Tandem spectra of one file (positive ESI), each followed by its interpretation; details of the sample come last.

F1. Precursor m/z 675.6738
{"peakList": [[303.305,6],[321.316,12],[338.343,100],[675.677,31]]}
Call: The ion is C44H87N2O2+. (p = 0.98). Elutes at 270 s.
Peak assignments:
303.305 C22H39+
321.316 C22H41O+
338.343 C22H44NO+
675.677 C44H87N2O2+ (precursor)

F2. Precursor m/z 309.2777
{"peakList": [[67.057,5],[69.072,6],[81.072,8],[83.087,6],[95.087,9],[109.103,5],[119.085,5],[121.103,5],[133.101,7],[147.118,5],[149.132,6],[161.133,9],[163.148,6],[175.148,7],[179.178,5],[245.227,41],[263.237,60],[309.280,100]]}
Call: C20H37O2+; most likely C20H36O2 as [M+H]+. No structure assigned. (p = 0.95). Elutes at 273 s.
Peak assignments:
119.085 C9H11+
133.101 C10H13+
147.118 C11H15+
149.132 C11H17+
161.133 C12H17+
163.148 C12H19+
245.227 C18H29+
263.237 C18H31O+
309.280 C20H37O2+ (precursor)

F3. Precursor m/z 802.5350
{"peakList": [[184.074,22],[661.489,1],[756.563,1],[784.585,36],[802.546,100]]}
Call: [M+H]+ of PC 38:8, C46H76NO8P (rule-based lipid annotation). Elutes at 310 s.
Peak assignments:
184.074 C5H15NO4P+
802.546 C46H77NO8P+ (precursor)

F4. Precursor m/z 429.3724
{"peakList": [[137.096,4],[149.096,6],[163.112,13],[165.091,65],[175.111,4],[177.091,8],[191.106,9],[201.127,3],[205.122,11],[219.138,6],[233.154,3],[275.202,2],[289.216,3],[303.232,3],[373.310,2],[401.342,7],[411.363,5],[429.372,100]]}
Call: The ion is C29H49O2+. Class: Prenol lipids. (p = 0.99). Elutes at 324 s.
Peak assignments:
137.096 C9H13O+
149.096 C10H13O+
163.112 C11H15O+
165.091 C10H13O2+
175.111 C12H15O+
177.091 C11H13O2+
191.106 C12H15O2+
201.127 C14H17O+
205.122 C13H17O2+
219.138 C14H19O2+
233.154 C15H21O2+
289.216 C19H29O2+
303.232 C20H31O2+
401.342 C27H45O2+
411.363 C29H47O+
429.372 C29H49O2+ (precursor)

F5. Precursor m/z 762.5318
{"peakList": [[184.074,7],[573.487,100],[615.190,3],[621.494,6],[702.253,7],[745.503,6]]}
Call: C40H77NO10P+; most likely C40H73O10P as [M+NH4]+. No structure assigned. (p = 0.95). Elutes at 295 s.
Peak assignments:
184.074 C5H15NO4P+
573.487 C37H65O4+
745.503 C40H74O10P+

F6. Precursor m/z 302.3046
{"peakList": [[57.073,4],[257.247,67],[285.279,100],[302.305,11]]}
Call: The ion is C18H40NO2+. Class: Fatty Acyls. (p = 1.00). Elutes at 304 s.
Peak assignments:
257.247 C16H33O2+
285.279 C18H37O2+
302.305 C18H40NO2+ (precursor)

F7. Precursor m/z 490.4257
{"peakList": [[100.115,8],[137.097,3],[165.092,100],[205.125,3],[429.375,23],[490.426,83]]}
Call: The ion is C31H56NO3+. (p = 0.96). Elutes at 328 s.
Peak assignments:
165.092 C10H13O2+
429.375 C29H49O2+
490.426 C31H56NO3+ (precursor)

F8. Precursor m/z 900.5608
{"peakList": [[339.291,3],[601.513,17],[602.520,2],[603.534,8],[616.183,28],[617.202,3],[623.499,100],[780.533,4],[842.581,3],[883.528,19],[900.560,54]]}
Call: Level 3: PI 38:6 | C47H79O13P | [M+NH4]+. Elutes at 308 s.
Peak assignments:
603.534 C39H71O4+
900.560 C47H83NO13P+ (precursor)

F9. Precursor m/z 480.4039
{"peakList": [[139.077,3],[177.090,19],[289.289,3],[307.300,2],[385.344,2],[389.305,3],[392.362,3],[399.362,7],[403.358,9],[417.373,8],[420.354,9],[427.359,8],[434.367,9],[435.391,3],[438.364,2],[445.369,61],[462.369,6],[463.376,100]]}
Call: The ion is C29H54NO4+. (p = 1.00). Elutes at 325 s.
Peak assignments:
399.362 C28H47O+
403.358 C27H47O2+
417.373 C28H49O2+
427.359 C29H47O2+
445.369 C29H49O3+
463.376 C29H51O4+

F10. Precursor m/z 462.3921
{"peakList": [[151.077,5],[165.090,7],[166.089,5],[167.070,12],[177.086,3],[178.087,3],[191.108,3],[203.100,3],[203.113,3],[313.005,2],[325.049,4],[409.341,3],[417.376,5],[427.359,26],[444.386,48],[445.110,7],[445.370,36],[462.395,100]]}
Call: The ion is C29H52NO3+. (p = 0.98). Elutes at 327 s.
Peak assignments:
151.077 C9H11O2+
167.070 C9H11O3+
178.087 C10H12NO2+
191.108 C12H15O2+
417.376 C28H49O2+
427.359 C29H47O2+
444.386 C29H50NO2+
445.370 C29H49O3+
462.395 C29H52NO3+ (precursor)

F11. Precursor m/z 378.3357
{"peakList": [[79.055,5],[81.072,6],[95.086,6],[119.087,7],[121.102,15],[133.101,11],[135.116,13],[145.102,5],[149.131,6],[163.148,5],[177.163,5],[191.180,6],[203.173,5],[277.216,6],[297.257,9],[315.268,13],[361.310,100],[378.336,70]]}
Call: The ion is C24H44NO2+. (p = 1.00). Elutes at 309 s.
Peak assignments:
79.055 C6H7+
95.086 C7H11+
119.087 C9H11+
121.102 C9H13+
133.101 C10H13+
145.102 C11H13+
163.148 C12H19+
191.180 C14H23+
277.216 C18H29O2+
297.257 C22H33+
315.268 C22H35O+
361.310 C24H41O2+
378.336 C24H44NO2+ (precursor)

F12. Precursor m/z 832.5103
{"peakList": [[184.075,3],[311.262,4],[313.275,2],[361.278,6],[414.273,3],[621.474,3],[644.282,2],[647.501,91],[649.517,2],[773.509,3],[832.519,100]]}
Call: Fragments are those of a phosphatidylserine. Mass fits PS 40:8, C46H74NO10P, as [M+H]+. Sum composition; the individual chains are not resolved. Elutes at 293 s.

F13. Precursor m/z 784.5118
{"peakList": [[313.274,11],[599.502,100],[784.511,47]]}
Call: Level 3: PS 36:4 | C42H74NO10P | [M+H]+. Only the total of carbons and double bonds is known. Elutes at 313 s.
Peak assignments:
313.274 C19H37O3+
599.502 C39H67O4+
784.511 C42H75NO10P+ (precursor)

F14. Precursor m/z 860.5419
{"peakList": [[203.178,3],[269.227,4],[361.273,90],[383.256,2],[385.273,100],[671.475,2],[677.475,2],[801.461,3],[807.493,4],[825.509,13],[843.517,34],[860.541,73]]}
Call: Best ion formula, uncertain: C48H79NO10P+. Elutes at 273 s.
Peak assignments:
361.273 C23H37O3+
807.493 C48H72O8P+
825.509 C48H74O9P+
843.517 C48H76O10P+
860.541 C48H79NO10P+ (precursor)

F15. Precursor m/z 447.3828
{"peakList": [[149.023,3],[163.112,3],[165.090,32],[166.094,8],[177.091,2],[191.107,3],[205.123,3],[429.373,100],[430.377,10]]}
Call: The ion is C29H51O3+. (p = 1.00). Elutes at 325 s.
Peak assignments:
165.090 C10H13O2+
429.373 C29H49O2+

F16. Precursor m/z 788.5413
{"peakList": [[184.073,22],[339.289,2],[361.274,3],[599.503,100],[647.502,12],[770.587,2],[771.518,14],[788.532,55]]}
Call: The ion is C42H79NO10P+. Class: Glycerophospholipids. (p = 0.93). Elutes at 306 s.
Peak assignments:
184.073 C5H15NO4P+
599.503 C39H67O4+
647.502 C36H72O7P+
771.518 C42H76O10P+

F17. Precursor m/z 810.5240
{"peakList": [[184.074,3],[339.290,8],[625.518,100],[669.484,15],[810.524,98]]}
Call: Level 3: PS 38:5 | C44H76NO10P | [M+H]+. Elutes at 326 s.
Peak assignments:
339.290 C21H39O3+
669.484 C38H70O7P+
810.524 C44H77NO10P+ (precursor)

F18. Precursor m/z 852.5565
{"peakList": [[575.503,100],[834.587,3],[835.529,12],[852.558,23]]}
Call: C43H83NO13P+; most likely C43H79O13P as [M+NH4]+. No structure assigned. Class: Glycerophospholipids. (p = 0.97). Elutes at 311 s.
Peak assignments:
575.503 C37H67O4+
852.558 C43H83NO13P+ (precursor)

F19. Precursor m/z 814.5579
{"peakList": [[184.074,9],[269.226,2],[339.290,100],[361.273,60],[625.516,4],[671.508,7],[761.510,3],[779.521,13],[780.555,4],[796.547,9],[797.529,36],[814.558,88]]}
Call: C44H81NO10P+; most likely C44H77O10P as [M+NH4]+. No structure assigned. (p = 0.98). Elutes at 308 s.
Peak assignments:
184.074 C5H15NO4P+
339.290 C21H39O3+
361.273 C23H37O3+
779.521 C44H76O9P+
796.547 C44H79NO9P+
814.558 C44H81NO10P+ (precursor)

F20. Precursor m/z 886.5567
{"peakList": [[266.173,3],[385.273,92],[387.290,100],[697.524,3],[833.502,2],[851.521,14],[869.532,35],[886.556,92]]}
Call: C50H81NO10P+; most likely C50H77O10P as [M+NH4]+. No structure assigned. (p = 0.98). Elutes at 291 s.
Peak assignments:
387.290 C25H39O3+
851.521 C50H76O9P+
869.532 C50H78O10P+
886.556 C50H81NO10P+ (precursor)

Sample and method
Organism: Mus musculus
Study design: Mice fed a 5% ethanol diet for 10 days were injected with adenovirus expressing shRNA against Bmal1 or a control shRNA (Lacz) to test how Bmal1 knockdown affects liver metabolism. Liver tissue from each group was pooled. Pooled plasma, lipid standards and pooled experiment samples served as QC and standards.
Material: liver tissue (pooled)
Method: positive mode
Genotype: control (shLacz adenovirus)
Treatment: 5% ethanol diet, 10 days
Data set: Metabolomics Workbench ST000674 - GNPS - Bmal1-ethanol based diet and liver injury
Repository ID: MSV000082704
